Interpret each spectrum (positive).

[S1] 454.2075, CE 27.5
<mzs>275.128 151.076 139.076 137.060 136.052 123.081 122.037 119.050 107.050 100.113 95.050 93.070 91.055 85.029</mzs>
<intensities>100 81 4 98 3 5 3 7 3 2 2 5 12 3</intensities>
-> C22H32NO9+; most likely C22H28O9 as [M+NH4]+. No structure assigned. Class: Stilbenes.
Annotated peaks: 91.055 C7H7+ | 93.070 C7H9+ | 119.050 C8H7O+ | 123.081 C8H11O+ | 137.060 C8H9O2+ | 139.076 C8H11O2+ | 151.076 C9H11O2+ | 275.128 C16H19O4+
Ranked candidates for C22H28O9 [M+NH4]+: COc1cc(O)cc(CCc2cc(OC)cc(OC3OC(CO)C(O)C(O)C3O)c2)c1 (0.09) | COc1cc(CCc2cccc(O)c2OC)cc(OC2OC(CO)C(O)C(O)C2O)c1 (in silico) (0.04) | other (0.87)

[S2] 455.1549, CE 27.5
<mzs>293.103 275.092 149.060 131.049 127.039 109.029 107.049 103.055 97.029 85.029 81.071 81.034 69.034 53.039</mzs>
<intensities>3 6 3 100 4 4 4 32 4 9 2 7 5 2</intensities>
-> Composition C21H27O11+; not identified further.
Annotated peaks: 69.034 C4H5O+ | 81.034 C5H5O+ | 85.029 C4H5O2+ | 97.029 C5H5O2+ | 103.055 C8H7+ | 131.049 C9H7O+ | 275.092 C15H15O5+

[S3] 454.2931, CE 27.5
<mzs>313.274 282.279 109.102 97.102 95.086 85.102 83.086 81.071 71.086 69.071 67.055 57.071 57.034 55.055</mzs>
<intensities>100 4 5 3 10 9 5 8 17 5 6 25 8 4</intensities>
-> Level 3: LPE 16:0 | C21H44NO7P | [M+H]+.
Annotated peaks: 57.034 C3H5O+ | 57.071 C4H9+ | 67.055 C5H7+ | 69.071 C5H9+ | 71.086 C5H11+ | 81.071 C6H9+ | 83.086 C6H11+ | 85.102 C6H13+ | 95.086 C7H11+ | 109.102 C8H13+

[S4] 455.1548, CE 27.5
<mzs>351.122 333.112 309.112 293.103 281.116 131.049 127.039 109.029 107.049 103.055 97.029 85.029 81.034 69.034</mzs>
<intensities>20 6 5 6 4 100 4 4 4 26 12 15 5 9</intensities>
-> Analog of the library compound (COC(=O)C1=CC(O)C(O)C(OC2OC(COC(=O)C=Cc3ccccc3)C(O)C(O)C2O)C1); mass difference -26.0157, -C2H2. Likely C21H26O11, observed as [M+H]+. The scaffold is a hypothesis.
Annotated peaks: 69.034 C4H5O+ | 81.034 C5H5O+ | 85.029 C4H5O2+ | 97.029 C5H5O2+ | 103.055 C8H7+ | 107.049 C7H7O+ | 127.039 C6H7O3+ | 131.049 C9H7O+ | 293.103 C15H17O6+

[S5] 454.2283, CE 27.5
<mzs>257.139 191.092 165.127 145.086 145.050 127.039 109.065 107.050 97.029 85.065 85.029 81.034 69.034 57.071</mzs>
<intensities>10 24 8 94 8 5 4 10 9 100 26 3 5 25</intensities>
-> C19H36NO11+; most likely C19H32O11 as [M+NH4]+. No structure assigned.
Annotated peaks: 57.071 C4H9+ | 69.034 C4H5O+ | 85.029 C4H5O2+ | 85.065 C5H9O+ | 97.029 C5H5O2+ | 107.050 C7H7O+ | 127.039 C6H7O3+ | 145.050 C6H9O4+ | 145.086 C7H13O3+ | 165.127 C11H17O+ | 191.092 C8H15O5+ | 257.139 C13H21O5+

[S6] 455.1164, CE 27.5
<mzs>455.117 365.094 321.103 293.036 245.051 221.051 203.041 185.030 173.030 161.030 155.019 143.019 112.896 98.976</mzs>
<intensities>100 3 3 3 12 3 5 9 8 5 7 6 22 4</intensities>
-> No annotation.

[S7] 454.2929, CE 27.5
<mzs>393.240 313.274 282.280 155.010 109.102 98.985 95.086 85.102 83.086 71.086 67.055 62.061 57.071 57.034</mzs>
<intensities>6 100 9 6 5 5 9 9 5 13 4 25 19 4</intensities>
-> LPE 16:0, C21H44NO7P, [M+H]+; lysophosphatidylethanolamine by its class-specific fragments.
Annotated peaks: 57.071 C4H9+ | 62.061 C2H8NO+ | 67.055 C5H7+ | 71.086 C5H11+ | 83.086 C6H11+ | 85.102 C6H13+ | 95.086 C7H11+ | 98.985 H4O4P+ | 109.102 C8H13+ | 155.010 C3H8O5P+ | 282.280 C18H36NO+ | 393.240 C19H38O6P+ (C2H7NO lost)

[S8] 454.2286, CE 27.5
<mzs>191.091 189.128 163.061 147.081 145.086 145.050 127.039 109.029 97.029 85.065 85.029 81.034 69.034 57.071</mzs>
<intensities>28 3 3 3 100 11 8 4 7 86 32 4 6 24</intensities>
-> C19H36NO11+; most likely C19H32O11 as [M+NH4]+. No structure assigned.
Annotated peaks: 57.071 C4H9+ | 69.034 C4H5O+ | 81.034 C5H5O+ | 85.029 C4H5O2+ | 85.065 C5H9O+ | 97.029 C5H5O2+ | 127.039 C6H7O3+ | 145.050 C6H9O4+ | 145.086 C7H13O3+ | 191.091 C8H15O5+

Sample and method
Study organism: Bletilla striata
Instrument: Q Exactive
Title: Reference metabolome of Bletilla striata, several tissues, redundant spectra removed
